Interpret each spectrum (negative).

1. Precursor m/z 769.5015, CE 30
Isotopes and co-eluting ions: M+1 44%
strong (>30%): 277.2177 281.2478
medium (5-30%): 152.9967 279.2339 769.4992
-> Likely formula C42H75O10P ([M-H]-, ion C42H74O10P-). (p = 0.99). tR 8.3 min.
Peak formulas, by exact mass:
- 152.9967: C3H6O5P-
- 277.2177: C18H29O2-
- 279.2339: C18H31O2-
- 281.2478: C18H33O2-
- 769.4992: C42H74O10P- precursor

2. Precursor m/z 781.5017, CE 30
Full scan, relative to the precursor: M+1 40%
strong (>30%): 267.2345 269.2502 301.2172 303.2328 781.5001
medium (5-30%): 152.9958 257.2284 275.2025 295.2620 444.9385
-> Level 3: PG 17:1_20:4 | C43H75O10P | [M-H]-. tR 8.4 min.
Peak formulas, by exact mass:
- 152.9958: C3H6O5P-
- 257.2284: C19H29-
- 275.2025: C18H27O2-
- 301.2172: C20H29O2-
- 303.2328: C20H31O2-
- 781.5001: C43H74O10P- precursor

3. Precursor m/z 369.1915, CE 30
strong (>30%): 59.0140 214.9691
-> The ion is C19H29O7-. This ion alone may not settle the call. (p = 0.95). tR 8.5 min.
Peak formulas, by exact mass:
- 59.0140: C2H3O2-

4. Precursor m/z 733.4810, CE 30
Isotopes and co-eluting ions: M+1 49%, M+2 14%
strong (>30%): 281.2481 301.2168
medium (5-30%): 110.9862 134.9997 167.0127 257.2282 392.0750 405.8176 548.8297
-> Likely formula C42H71O8P ([M-H]-, ion C42H70O8P-). (p = 0.97). tR 8.5 min.
Peak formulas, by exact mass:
- 110.9862: CH4O4P-
- 257.2282: C19H29-
- 281.2481: C18H33O2-
- 301.2168: C20H29O2-
Structure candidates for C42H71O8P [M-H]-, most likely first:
- 47% CCC=CCC=CCC=CCC=CCC=CCCCC(=O)OC(COC(=O)CCCCCCCC=CCCCCCCCC)COP(=O)(O)OC
- 4% CCC=CCC=CCC=CCC=CCC=CCCCC(=O)OCC(COP(=O)(O)OC)OC(=O)CCCCCCCC=CCCCCCCCC (in silico)
- 49% something else

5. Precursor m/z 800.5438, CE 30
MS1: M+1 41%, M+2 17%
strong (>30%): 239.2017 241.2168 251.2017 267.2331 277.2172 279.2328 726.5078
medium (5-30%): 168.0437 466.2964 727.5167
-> [M+CH3COO]- of PC 33:3, C41H76NO8P (rule-based lipid annotation). tR 8.6 min.
Peak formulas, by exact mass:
- 168.0437: C4H11NO4P-
- 239.2017: C15H27O2-
- 241.2168: C15H29O2-
- 251.2017: C16H27O2-
- 267.2331: C17H31O2-
- 277.2172: C18H29O2-
- 279.2328: C18H31O2-
- 726.5078: C40H73NO8P- (C3H6O2 lost)

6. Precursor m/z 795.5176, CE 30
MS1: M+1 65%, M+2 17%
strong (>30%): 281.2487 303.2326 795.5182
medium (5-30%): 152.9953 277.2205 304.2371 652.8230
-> Lipid: PG 18:1_20:4 (C44H77O10P, [M-H]-). Double-bond positions are not determined. tR 8.6 min.
Peak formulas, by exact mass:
- 152.9953: C3H6O5P-
- 281.2487: C18H33O2-
- 303.2326: C20H31O2-
- 795.5182: C44H76O10P- precursor

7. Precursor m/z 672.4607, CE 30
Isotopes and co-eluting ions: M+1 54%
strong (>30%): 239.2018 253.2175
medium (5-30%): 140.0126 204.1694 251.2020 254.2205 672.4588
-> Level 3: PE 15:1_16:1 | C36H68NO8P | [M-H]-. tR 8.6 min.
Peak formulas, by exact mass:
- 140.0126: C2H7NO4P-
- 239.2018: C15H27O2-
- 251.2020: C16H27O2-
- 253.2175: C16H29O2-
- 672.4588: C36H67NO8P- precursor

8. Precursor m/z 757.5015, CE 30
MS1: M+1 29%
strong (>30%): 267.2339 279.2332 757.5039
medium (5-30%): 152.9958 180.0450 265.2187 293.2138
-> Head-group and chain ions give phosphatidylglycerol (or its isomer BMP): PG 17:1_18:2, C41H75O10P, [M-H]-. tR 8.8 min.
Peak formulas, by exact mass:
- 152.9958: C3H6O5P-
- 279.2332: C18H31O2-
- 757.5039: C41H74O10P- precursor

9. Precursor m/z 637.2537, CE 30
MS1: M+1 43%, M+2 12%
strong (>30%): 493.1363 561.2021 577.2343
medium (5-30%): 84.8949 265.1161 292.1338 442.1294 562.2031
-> Precursor ion composition C31H35F2N8O3S-; no structure assigned. tR 8.8 min.
Peak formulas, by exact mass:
- 493.1363: C23H19F2N8OS-
- 561.2021: C30H29F2N5O2S-•

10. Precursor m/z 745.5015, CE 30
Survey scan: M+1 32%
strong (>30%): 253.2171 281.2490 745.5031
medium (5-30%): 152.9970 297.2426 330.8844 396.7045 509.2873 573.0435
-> Lipid: PG 16:1_18:1 (C40H75O10P, [M-H]-). tR 8.8 min.
Peak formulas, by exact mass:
- 253.2171: C16H29O2-
- 281.2490: C18H33O2-
- 297.2426: C18H33O3-
- 509.2873: C24H46O9P-
- 745.5031: C40H74O10P- precursor

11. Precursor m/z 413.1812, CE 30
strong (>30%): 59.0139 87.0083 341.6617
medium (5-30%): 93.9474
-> The ion is C20H29O9-. (p = 0.91). tR 8.9 min.
Peak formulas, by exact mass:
- 59.0139: C2H3O2-
- 87.0083: C3H3O3-

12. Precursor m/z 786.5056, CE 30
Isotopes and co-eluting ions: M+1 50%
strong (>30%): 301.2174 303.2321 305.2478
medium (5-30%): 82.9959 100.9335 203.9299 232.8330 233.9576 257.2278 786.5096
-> Likely formula C45H74NO8P ([M-H]-, ion C45H73NO8P-). Class: Glycerophospholipids. (p = 0.97). tR 9.0 min.
Peak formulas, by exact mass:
- 257.2278: C19H29-
- 301.2174: C20H29O2-
- 303.2321: C20H31O2-
- 305.2478: C20H33O2-
- 786.5096: C45H73NO8P- precursor

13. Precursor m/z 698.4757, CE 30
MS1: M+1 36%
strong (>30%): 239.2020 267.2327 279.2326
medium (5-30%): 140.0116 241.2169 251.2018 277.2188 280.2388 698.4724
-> Fragments are those of a phosphatidylethanolamine. Mass fits PE 33:3, C38H70NO8P, as [M-H]-. tR 9.1 min.
Peak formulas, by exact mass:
- 140.0116: C2H7NO4P-
- 239.2020: C15H27O2-
- 241.2169: C15H29O2-
- 251.2018: C16H27O2-
- 267.2327: C17H31O2-
- 279.2326: C18H31O2-
- 698.4724: C38H69NO8P- precursor

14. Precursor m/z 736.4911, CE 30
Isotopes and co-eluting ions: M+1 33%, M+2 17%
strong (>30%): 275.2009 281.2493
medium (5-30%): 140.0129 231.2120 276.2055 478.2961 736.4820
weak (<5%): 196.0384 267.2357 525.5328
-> [M-H]- of PE 18:1_18:4, C41H72NO8P (rule-based lipid annotation). tR 9.3 min.
Peak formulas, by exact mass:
- 196.0384: C5H11NO5P-
- 231.2120: C17H27-
- 275.2009: C18H27O2-
- 281.2493: C18H33O2-

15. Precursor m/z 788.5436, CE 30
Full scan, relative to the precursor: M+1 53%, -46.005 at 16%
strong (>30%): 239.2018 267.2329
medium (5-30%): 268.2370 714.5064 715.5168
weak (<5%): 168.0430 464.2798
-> PC 15:1_17:1, C40H76NO8P, [M+CH3COO]-; phosphatidylcholine by its class-specific fragments. tR 9.3 min.
Peak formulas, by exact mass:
- 239.2018: C15H27O2-
- 267.2329: C17H31O2-
- 714.5064: C39H73NO8P- (C3H6O2 lost)

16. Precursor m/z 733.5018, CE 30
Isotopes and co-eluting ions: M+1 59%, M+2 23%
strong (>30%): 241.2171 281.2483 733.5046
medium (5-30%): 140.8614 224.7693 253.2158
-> Likely formula C39H75O10P ([M-H]-, ion C39H74O10P-). Class: Glycerophospholipids. (p = 0.92). tR 9.3 min.
Peak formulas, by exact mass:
- 241.2171: C15H29O2-
- 281.2483: C18H33O2-
- 733.5046: C39H74O10P- precursor

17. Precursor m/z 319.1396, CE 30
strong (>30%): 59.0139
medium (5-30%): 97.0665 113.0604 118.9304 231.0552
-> The ion is C14H23O8-. (p = 0.92). tR 9.4 min.
Peak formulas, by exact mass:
- 59.0139: C2H3O2-
- 97.0665: C6H9O-
- 113.0604: C6H9O2-

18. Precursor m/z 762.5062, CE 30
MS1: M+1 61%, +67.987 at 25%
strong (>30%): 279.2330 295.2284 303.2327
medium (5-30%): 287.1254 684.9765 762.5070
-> Likely formula C43H74NO8P ([M-H]-, ion C43H73NO8P-). Class: Glycerophospholipids. (p = 0.98). tR 9.4 min.
Peak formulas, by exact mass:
- 279.2330: C18H31O2-
- 295.2284: C18H31O3-
- 303.2327: C20H31O2-
- 762.5070: C43H73NO8P- precursor

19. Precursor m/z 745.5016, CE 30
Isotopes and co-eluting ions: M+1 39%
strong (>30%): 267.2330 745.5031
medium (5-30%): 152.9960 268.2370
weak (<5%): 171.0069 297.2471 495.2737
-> [M-H]- of PG 17:1_17:1, C40H75O10P (rule-based lipid annotation). tR 9.5 min.
Peak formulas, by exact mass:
- 152.9960: C3H6O5P-
- 267.2330: C17H31O2-
- 495.2737: C23H44O9P-
- 745.5031: C40H74O10P- precursor

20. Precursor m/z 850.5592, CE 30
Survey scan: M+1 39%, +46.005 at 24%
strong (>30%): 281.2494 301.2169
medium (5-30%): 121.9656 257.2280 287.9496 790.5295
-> Likely formula C46H80NO8P ([M+HCOO]-, ion C47H81NO10P-). (p = 0.98). tR 9.6 min.
Peak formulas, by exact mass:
- 121.9656: CHNO4P-
- 257.2280: C19H29-
- 281.2494: C18H33O2-
- 301.2169: C20H29O2-

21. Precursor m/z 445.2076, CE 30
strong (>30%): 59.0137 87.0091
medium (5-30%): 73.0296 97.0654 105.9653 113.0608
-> The ion is C21H33O10-. (p = 0.99). tR 9.6 min.
Peak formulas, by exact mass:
- 59.0137: C2H3O2-
- 73.0296: C3H5O2-
- 87.0091: C3H3O3-
- 97.0654: C6H9O-
- 113.0608: C6H9O2-

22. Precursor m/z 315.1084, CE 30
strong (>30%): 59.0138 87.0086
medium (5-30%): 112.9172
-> The ion is C14H19O8-. (p = 0.90). tR 9.7 min.
Peak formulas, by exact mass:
- 59.0138: C2H3O2-
- 87.0086: C3H3O3-

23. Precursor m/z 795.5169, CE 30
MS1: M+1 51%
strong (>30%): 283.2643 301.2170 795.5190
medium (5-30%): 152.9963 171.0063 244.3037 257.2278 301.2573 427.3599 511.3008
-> Head-group and chain ions give phosphatidylglycerol (or its isomer BMP): PG 18:0_20:5, C44H77O10P, [M-H]-. tR 9.8 min.
Peak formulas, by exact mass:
- 152.9963: C3H6O5P-
- 171.0063: C3H8O6P-
- 257.2278: C19H29-
- 283.2643: C18H35O2-
- 301.2170: C20H29O2-
- 795.5190: C44H76O10P- precursor

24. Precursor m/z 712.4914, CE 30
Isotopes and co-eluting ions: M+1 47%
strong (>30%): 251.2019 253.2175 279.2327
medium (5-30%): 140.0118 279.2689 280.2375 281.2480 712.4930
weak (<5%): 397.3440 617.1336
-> Fragments are those of a phosphatidylethanolamine. Mass fits PE 34:3, C39H72NO8P, as [M-H]-. tR 9.8 min.
Peak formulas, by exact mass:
- 140.0118: C2H7NO4P-
- 251.2019: C16H27O2-
- 253.2175: C16H29O2-
- 279.2327: C18H31O2-
- 279.2689: C19H35O-
- 281.2480: C18H33O2-
- 712.4930: C39H71NO8P- precursor

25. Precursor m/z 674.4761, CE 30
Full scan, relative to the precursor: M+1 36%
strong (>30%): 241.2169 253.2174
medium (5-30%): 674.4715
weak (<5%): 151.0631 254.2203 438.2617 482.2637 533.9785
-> Likely formula C36H70NO8P ([M-H]-, ion C36H69NO8P-). (p = 0.99). tR 9.8 min.
Peak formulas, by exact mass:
- 241.2169: C15H29O2-
- 253.2174: C16H29O2-
- 438.2617: C20H41NO7P-
- 674.4715: C36H69NO8P- precursor

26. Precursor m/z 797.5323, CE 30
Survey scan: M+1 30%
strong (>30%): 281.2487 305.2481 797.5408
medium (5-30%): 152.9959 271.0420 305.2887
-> Level 3: PG 18:1_20:3 | C44H79O10P | [M-H]-. tR 9.9 min.
Peak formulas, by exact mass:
- 152.9959: C3H6O5P-
- 281.2487: C18H33O2-
- 305.2481: C20H33O2-
- 797.5408: C44H78O10P- precursor

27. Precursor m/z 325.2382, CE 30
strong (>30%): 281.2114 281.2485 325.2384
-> The ion is C19H33O4-. (p = 0.98). tR 10.1 min.
Peak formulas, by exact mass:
- 281.2114: C17H29O3- (C2H4O lost)
- 281.2485: C18H33O2- (CO2 lost)
- 325.2384: C19H33O4- precursor

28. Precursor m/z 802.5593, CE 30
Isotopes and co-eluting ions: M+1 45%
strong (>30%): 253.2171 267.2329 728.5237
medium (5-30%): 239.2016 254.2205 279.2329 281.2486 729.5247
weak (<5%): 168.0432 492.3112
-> Lipid: PC 16:1_17:1 (C41H78NO8P, [M+CH3COO]-). tR 10.1 min.
Peak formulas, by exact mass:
- 239.2016: C15H27O2-
- 253.2171: C16H29O2-
- 267.2329: C17H31O2-
- 279.2329: C18H31O2-
- 281.2486: C18H33O2-
- 728.5237: C40H75NO8P- (C3H6O2 lost)

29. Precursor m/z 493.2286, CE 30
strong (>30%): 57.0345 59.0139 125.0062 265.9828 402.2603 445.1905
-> The ion is C22H37O12-. This ion alone may not settle the call. (p = 0.91). tR 10.2 min.
Peak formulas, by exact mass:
- 57.0345: C3H5O-
- 59.0139: C2H3O2-

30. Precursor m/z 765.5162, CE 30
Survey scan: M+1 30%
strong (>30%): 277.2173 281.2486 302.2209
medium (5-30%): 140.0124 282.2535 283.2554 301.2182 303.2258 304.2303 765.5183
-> No annotation. tR 10.2 min.

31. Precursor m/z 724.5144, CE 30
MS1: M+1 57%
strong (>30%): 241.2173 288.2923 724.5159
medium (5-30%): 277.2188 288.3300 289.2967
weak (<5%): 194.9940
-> Not annotated. tR 10.2 min.

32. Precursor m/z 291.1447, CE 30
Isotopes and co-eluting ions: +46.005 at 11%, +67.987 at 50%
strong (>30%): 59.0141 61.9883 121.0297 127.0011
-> The ion is C13H23O7-. This ion alone may not settle the call. (p = 0.97). tR 10.5 min.
Peak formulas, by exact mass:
- 59.0141: C2H3O2-
- 121.0297: C7H5O2-

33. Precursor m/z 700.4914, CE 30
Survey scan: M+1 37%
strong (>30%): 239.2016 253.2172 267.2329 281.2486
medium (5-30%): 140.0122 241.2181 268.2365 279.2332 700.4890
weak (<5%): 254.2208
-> Level 3: PE 33:2 | C38H72NO8P | [M-H]-. Only the total of carbons and double bonds is known. tR 10.7 min.
Peak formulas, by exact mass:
- 140.0122: C2H7NO4P-
- 239.2016: C15H27O2-
- 241.2181: C15H29O2-
- 253.2172: C16H29O2-
- 267.2329: C17H31O2-
- 279.2332: C18H31O2-
- 281.2486: C18H33O2-
- 700.4890: C38H71NO8P- precursor

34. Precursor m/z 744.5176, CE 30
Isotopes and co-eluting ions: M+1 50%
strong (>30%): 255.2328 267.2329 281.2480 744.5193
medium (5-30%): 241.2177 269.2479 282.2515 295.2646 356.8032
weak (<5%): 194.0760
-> Level 4: C40H76NO9P | [M-H]-. tR 10.7 min.
Peak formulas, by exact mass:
- 241.2177: C15H29O2-
- 255.2328: C16H31O2-
- 267.2329: C17H31O2-
- 269.2479: C17H33O2-
- 281.2480: C18H33O2-
- 295.2646: C19H35O2-
- 744.5193: C40H75NO9P- precursor

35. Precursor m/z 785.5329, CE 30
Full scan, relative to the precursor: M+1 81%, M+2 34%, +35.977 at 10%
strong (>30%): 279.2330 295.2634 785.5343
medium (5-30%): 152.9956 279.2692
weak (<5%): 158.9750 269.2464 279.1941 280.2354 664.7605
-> Fragments are those of a phosphatidylglycerol (or its isomer BMP). Mass fits PG 18:2_19:1, C43H79O10P, as [M-H]-. tR 10.7 min.
Peak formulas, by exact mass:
- 152.9956: C3H6O5P-
- 279.2330: C18H31O2-
- 279.2692: C19H35O-
- 295.2634: C19H35O2-
- 785.5343: C43H78O10P- precursor

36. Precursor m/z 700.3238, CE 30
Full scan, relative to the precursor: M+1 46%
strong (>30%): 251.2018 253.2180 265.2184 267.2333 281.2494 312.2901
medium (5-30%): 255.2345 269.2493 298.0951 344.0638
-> Formula C38H45F2N7O2S ([M-H]-), rings plus double bonds: 19. No structure assigned. tR 10.9 min.
Peak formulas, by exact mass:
- 253.2180: C16H29O2-
- 265.2184: C10H29N6S-
- 267.2333: C17H31O2-
- 269.2493: C17H33O2-
- 281.2494: C18H33O2-
- 298.0951: C12H14F2N5S-

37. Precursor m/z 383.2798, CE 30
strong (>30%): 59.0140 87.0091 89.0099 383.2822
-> The ion is C22H39O5-. (p = 0.96). tR 11.4 min.
Peak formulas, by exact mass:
- 59.0140: C2H3O2-
- 87.0091: C3H3O3-
- 383.2822: C22H39O5- precursor

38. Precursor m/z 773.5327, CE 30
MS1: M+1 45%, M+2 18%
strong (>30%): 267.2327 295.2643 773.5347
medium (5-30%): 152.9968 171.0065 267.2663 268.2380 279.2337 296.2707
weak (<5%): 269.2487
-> Lipid: PG 17:1_19:1 (C42H79O10P, [M-H]-). Double-bond positions are not determined. tR 11.6 min.
Peak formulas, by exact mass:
- 171.0065: C3H8O6P-
- 267.2327: C17H31O2-
- 269.2487: C17H33O2-
- 279.2337: C18H31O2-
- 295.2643: C19H35O2-
- 773.5347: C42H78O10P- precursor

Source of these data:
Organism or sample type: Caenorhabditis elegans
Mass spectrometer: Thermo Orbitrap ID-X Tribrid
Study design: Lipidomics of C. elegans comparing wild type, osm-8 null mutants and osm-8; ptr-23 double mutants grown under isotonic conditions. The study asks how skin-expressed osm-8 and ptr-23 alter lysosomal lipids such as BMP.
Sample: medium: NGM plates with OP50, 51 mM NaCl; genotype: osm-8(dr170) mutant; time: day 1 adult; method: negative mode lipidomics, C18; material: whole worms (day 1 adults)
Data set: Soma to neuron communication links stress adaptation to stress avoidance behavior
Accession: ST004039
